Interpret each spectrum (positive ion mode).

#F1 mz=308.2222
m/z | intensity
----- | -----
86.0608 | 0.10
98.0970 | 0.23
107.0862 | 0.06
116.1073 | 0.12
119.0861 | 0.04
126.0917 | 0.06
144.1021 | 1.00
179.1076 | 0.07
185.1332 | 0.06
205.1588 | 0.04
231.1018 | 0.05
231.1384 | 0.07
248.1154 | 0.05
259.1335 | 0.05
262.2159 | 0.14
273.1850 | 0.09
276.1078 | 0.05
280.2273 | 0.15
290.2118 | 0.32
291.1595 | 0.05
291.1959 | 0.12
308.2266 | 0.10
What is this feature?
The ion is C18H30NO3+. Retention 9.8 min.

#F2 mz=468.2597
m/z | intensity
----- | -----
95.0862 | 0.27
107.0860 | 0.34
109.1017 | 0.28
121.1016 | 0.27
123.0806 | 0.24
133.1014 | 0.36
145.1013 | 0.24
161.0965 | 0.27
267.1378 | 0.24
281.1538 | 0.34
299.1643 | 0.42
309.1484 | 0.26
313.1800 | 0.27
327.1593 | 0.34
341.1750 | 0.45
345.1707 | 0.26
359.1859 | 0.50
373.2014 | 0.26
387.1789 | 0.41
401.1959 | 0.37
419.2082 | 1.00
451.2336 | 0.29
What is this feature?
C24H38NO8+; most likely C24H34O8 as [M+NH4]+. No structure assigned. Retention 10.0 min.

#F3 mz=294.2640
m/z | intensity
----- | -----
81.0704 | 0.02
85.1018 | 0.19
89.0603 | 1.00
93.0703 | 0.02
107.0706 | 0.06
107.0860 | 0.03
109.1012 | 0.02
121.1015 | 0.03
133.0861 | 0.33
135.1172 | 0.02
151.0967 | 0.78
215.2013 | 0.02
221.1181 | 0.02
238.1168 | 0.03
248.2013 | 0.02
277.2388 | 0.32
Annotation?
C15H36NO4+; most likely C15H32O4 as [M+NH4]+. No structure assigned. Class: Organooxygen compounds. Retention 10.0 min.
Chance of each structure for C15H32O4 [M+NH4]+: 2-[2-(2-nonoxyethoxy)ethoxy]ethanol, CCCCCCCCCOCCOCCOCCO, p=0.45; 2-[2-[2-(7-methyloctoxy)ethoxy]ethoxy]ethanol, CC(C)CCCCCCOCCOCCOCCO, p=0.04; none of these, p=0.51

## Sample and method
Source given for the study: environmental samples
Instrument: Q Exactive
Study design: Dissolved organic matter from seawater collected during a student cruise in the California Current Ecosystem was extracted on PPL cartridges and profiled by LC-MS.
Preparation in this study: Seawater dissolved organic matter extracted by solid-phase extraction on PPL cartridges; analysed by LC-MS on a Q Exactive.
Setting: California Current Ecosystem, open ocean
Extract: solid-phase extraction, PPL cartridge
Material: seawater dissolved organic matter
Data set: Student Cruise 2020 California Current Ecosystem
